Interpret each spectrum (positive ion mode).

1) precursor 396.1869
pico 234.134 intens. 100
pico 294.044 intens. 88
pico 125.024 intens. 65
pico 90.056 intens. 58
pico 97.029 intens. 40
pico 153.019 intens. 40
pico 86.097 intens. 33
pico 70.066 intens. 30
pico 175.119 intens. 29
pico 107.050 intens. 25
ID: Ion C16H30NO10+, likely [M+H]+ of C16H29NO10; structure open. Likely class: Fatty Acyls. Elutes at 5.6 min.
Peak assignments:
234.134: C10H20NO5+
153.019: C7H5O4+
125.024: C6H5O3+
107.050: C7H7O+
97.029: C5H5O2+
90.056: C3H8NO2+
86.097: C5H12N+
70.066: C4H8N+

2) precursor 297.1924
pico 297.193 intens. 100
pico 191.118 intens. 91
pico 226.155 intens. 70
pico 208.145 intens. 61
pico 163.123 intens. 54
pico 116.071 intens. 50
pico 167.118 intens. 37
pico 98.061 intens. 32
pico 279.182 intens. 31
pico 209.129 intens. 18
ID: Ion C14H25N4O3+, likely [M+H]+ of C14H24N4O3; structure open. Elutes at 5.6 min.
Peak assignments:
297.193: C14H25N4O3+ precursor
279.182: C14H23N4O2+ loss of H2O
226.155: C11H20N3O2+ loss of C3H5NO
209.129: C11H17N2O2+ loss of C3H8N2O
208.145: C11H18N3O+ loss of C3H7NO2
191.118: C11H15N2O+
167.118: C9H15N2O+
163.123: C10H15N2+
116.071: C5H10NO2+
98.061: C5H8NO+

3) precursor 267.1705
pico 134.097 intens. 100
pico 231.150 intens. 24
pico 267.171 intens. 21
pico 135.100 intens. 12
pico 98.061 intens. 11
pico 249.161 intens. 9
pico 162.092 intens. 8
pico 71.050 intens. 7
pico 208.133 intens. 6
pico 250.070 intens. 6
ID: The ion is C14H23N2O3+. Elutes at 5.6 min.
Peak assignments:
267.171: C14H23N2O3+ precursor
249.161: C14H21N2O2+ loss of H2O
231.150: C14H19N2O+ loss of 2 H2O
208.133: C12H18NO2+ loss of C2H5NO
162.092: C10H12NO+
134.097: C9H12N+
98.061: C5H8NO+
71.050: C4H7O+

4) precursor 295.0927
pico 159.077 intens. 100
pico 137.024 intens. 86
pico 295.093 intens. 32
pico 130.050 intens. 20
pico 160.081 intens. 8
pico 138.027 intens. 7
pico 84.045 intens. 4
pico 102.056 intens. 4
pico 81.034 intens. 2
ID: Tentative composition C13H15N2O6+. Elutes at 5.6 min.
Peak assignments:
295.093: C13H15N2O6+ precursor
159.077: C6H11N2O3+
137.024: C7H5O3+
130.050: C5H8NO3+

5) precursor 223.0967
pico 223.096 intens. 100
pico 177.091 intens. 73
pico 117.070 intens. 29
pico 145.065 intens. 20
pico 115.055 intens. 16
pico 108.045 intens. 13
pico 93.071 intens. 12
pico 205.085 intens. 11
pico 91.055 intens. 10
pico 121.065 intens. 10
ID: Ion C12H15O4+, likely [M+H]+ of C12H14O4; structure open. Elutes at 5.6 min.
Peak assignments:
223.096: C12H15O4+ precursor
177.091: C11H13O2+ loss of CH2O2
145.065: C10H9O+ loss of C2H6O3
121.065: C8H9O+
117.070: C9H9+
115.055: C9H7+
93.071: C7H9+
91.055: C7H7+

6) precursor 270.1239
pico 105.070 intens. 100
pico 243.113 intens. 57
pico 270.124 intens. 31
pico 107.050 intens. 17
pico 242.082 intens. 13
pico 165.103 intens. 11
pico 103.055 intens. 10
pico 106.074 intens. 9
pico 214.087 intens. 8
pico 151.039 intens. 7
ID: The ion is C15H16N3O2+. Elutes at 5.6 min.
Peak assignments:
270.124: C15H16N3O2+ precursor
243.113: C14H15N2O2+ loss of HCN
214.087: C13H12NO2+ loss of C2H4N2
165.103: C9H13N2O+
107.050: C7H7O+
105.070: C8H9+
103.055: C8H7+

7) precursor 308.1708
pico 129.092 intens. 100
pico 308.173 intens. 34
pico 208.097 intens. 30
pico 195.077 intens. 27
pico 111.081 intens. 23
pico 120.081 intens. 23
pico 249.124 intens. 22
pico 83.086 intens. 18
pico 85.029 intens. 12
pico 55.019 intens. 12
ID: The ion is C13H26NO7+. Elutes at 5.6 min.
Peak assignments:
308.173: C13H26NO7+ precursor
208.097: C11H14NO3+
129.092: C7H13O2+
111.081: C7H11O+
85.029: C4H5O2+
83.086: C6H11+
55.019: C3H3O+

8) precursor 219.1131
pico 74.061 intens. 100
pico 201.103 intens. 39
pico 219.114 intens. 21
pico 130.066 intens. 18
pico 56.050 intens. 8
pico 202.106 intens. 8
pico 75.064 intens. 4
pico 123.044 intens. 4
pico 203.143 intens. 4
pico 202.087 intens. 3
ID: Ion C12H15N2O2+, likely [M+H]+ of C12H14N2O2; structure open. Elutes at 5.6 min.
Structure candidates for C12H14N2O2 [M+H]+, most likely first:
2-(2-hydroxyethylamino)-1-(1H-indol-3-yl)ethanone, O=C(CNCCO)c1c[nH]c2ccccc12: 0.37
not listed: 0.63
Peak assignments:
219.114: C12H15N2O2+ precursor
201.103: C12H13N2O+ loss of H2O
130.066: C9H8N+ loss of C3H7NO2
74.061: C3H8NO+
56.050: C3H6N+

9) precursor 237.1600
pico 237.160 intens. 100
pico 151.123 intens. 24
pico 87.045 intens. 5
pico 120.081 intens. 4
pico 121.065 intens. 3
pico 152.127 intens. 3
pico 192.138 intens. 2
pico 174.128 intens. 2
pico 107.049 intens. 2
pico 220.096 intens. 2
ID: The ion is C13H21N2O2+. Elutes at 5.7 min.
Peak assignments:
237.160: C13H21N2O2+ precursor
192.138: C12H18NO+ loss of CH3NO
174.128: C12H16N+ loss of CH5NO2
151.123: C9H15N2+ loss of C4H6O2
121.065: C8H9O+
120.081: C8H10N+
107.049: C7H7O+
87.045: C4H7O2+

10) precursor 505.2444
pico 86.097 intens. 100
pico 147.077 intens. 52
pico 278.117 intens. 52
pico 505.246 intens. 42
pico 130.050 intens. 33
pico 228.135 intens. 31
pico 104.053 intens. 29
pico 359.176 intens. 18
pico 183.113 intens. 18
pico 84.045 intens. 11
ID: Ion C20H37N6O7S+, likely [M+H]+ of C20H36N6O7S; structure open. Likely class: Polypeptides. Elutes at 5.7 min.
Structure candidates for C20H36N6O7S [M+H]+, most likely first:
CSCCC(NC(=O)C(CC(N)=O)NC(=O)C(N)CC(C)C)C(=O)NC(CCC(N)=O)C(=O)O (in silico): 0.16
not listed: 0.84
Peak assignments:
505.246: C20H37N6O7S+ precursor
359.176: C15H27N4O4S+
278.117: C10H20N3O4S+
228.135: C10H18N3O3+
183.113: C9H15N2O2+
147.077: C5H11N2O3+
130.050: C5H8NO3+
104.053: C4H10NS+
86.097: C5H12N+
84.045: C4H6NO+

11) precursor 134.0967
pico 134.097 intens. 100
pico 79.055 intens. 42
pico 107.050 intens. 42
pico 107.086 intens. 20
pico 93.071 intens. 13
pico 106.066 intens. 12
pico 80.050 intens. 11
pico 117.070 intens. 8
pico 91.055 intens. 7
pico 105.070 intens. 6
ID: The ion is C9H12N+. Possibly formed in the source. Elutes at 5.7 min.
Peak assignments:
134.097: C9H12N+ precursor
117.070: C9H9+ loss of NH3
107.086: C8H11+ loss of HCN
106.066: C7H8N+ loss of C2H4
105.070: C8H9+ loss of CH3N
93.071: C7H9+ loss of C2H3N
91.055: C7H7+ loss of C2H5N
80.050: C5H6N+ loss of C4H6
79.055: C6H7+ loss of C3H5N

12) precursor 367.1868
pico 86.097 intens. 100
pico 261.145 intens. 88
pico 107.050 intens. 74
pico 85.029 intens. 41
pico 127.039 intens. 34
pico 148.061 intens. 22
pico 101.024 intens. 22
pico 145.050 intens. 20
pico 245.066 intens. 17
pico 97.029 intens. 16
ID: Ion C18H27N2O6+, likely [M+H]+ of C18H26N2O6; structure open. Likely class: Carboxylic acids and derivatives. Elutes at 5.7 min.
Peak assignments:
261.145: C11H21N2O5+
148.061: C5H10NO4+
145.050: C6H9O4+
127.039: C6H7O3+
107.050: C7H7O+
101.024: C4H5O3+
97.029: C5H5O2+
86.097: C5H12N+
85.029: C4H5O2+

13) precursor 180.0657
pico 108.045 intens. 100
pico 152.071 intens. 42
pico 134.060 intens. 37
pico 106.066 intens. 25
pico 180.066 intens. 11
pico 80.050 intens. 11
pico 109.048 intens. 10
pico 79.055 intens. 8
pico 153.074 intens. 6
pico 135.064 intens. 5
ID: The ion is C9H10NO3+. Elutes at 5.7 min.
Peak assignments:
180.066: C9H10NO3+ precursor
152.071: C8H10NO2+ loss of CO
134.060: C8H8NO+ loss of CH2O2
108.045: C6H6NO+ loss of C3H4O2
106.066: C7H8N+ loss of C2H2O3
80.050: C5H6N+
79.055: C6H7+

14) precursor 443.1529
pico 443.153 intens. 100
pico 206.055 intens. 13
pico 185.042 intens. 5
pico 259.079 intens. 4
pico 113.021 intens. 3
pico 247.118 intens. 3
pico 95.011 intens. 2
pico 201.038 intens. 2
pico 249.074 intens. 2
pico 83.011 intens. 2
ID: Ion C18H28NaO11+, likely [M+Na]+ of C18H28O11; structure open. Elutes at 5.7 min.
Peak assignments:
443.153: C18H28NaO11+ precursor
259.079: C9H16NaO7+
249.074: C11H14NaO5+
247.118: C11H19O6+
206.055: C9H11NaO4+•
201.038: C6H10NaO6+
185.042: C6H10NaO5+
113.021: C3H6NaO3+
95.011: C3H4NaO2+
83.011: C2H4NaO2+

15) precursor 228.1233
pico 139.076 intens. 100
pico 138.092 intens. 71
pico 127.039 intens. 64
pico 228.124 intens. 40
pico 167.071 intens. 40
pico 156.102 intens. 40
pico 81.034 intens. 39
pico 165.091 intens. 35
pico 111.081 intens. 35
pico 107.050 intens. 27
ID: The ion is C11H18NO4+. Elutes at 5.7 min.
Peak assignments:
228.124: C11H18NO4+ precursor
167.071: C9H11O3+ loss of C2H7NO
165.091: C10H13O2+ loss of CH5NO2
156.102: C8H14NO2+ loss of C3H4O2
139.076: C8H11O2+ loss of C3H7NO2
138.092: C8H12NO+ loss of C3H6O3
127.039: C6H7O3+
111.081: C7H11O+
107.050: C7H7O+
81.034: C5H5O+

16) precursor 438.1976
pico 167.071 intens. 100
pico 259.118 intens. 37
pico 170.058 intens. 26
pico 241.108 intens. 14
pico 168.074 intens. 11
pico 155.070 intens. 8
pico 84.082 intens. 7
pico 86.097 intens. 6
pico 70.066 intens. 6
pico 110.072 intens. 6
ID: Ion C18H32NO11+, likely [M+NH4]+ of C18H28O11; structure open. Elutes at 5.7 min.
Structure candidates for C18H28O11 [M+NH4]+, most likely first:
COc1cc(CO)cc(OC)c1OC(CO)COC1OC(CO)C(O)C(O)C1O (in silico): 0.12
not listed: 0.88
Peak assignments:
259.118: C12H19O6+
241.108: C12H17O5+
170.058: C8H10O4+•
167.071: C9H11O3+
155.070: C8H11O3+

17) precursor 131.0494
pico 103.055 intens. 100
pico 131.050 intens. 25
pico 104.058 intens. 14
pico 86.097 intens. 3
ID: The ion is C9H7O+. Elutes at 5.8 min.
Structure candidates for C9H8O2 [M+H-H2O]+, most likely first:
Cinnamic acid, O=C(O)C=Cc1ccccc1: 0.30
not listed: 0.70
Peak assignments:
131.050: C9H7O+ precursor
103.055: C8H7+ loss of CO

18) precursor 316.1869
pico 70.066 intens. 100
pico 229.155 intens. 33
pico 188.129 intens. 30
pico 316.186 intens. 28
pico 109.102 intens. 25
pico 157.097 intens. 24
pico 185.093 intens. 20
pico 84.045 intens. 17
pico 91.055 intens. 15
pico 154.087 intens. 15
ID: Ion C14H26N3O5+, likely [M+H]+ of C14H25N3O5; structure open. Elutes at 5.8 min.
Peak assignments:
316.186: C14H26N3O5+ precursor
229.155: C11H21N2O3+ loss of C3H5NO2
188.129: C9H18NO3+
185.093: C8H13N2O3+
157.097: C7H13N2O2+
154.087: C8H12NO2+
109.102: C8H13+
91.055: C7H7+
84.045: C4H6NO+
70.066: C4H8N+

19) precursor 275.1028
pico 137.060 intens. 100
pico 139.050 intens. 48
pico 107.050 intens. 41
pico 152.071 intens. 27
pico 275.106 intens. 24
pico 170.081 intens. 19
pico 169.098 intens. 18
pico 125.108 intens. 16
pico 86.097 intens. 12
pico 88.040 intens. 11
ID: Ion C14H15N2O4+, likely [M+H]+ of C14H14N2O4; structure open. Elutes at 5.8 min.
Peak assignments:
275.106: C14H15N2O4+ precursor
170.081: C8H12NO3+
152.071: C8H10NO2+
139.050: C6H7N2O2+
137.060: C8H9O2+
107.050: C7H7O+
88.040: C3H6NO2+

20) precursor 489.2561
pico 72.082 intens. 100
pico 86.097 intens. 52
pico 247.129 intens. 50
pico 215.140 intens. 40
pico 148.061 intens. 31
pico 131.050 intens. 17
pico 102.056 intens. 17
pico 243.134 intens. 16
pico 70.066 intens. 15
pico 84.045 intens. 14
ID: Ion C21H37N4O9+, likely [M+H]+ of C21H36N4O9; structure open. Likely class: Polypeptides. Elutes at 5.8 min.
Structure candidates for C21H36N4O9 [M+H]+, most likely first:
CC(C)CC(NC(=O)C(N)CCC(=O)O)C(=O)NC(C(=O)NC(CCC(=O)O)C(=O)O)C(C)C (in silico): 0.06
CCC(C)C(NC(=O)C(N)CCC(=O)O)C(=O)NC(C(=O)NC(CCC(=O)O)C(=O)O)C(C)C (in silico): 0.04
not listed: 0.90
Peak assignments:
247.129: C10H19N2O5+
243.134: C11H19N2O4+
215.140: C10H19N2O3+
148.061: C5H10NO4+
131.050: C9H7O+
102.056: C4H8NO2+
86.097: C5H12N+
84.045: C4H6NO+
72.082: C4H10N+
70.066: C4H8N+

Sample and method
Sample origin: Cyrtopodium glutiniferum
Acquired on: Q Exactive Plus
Preparation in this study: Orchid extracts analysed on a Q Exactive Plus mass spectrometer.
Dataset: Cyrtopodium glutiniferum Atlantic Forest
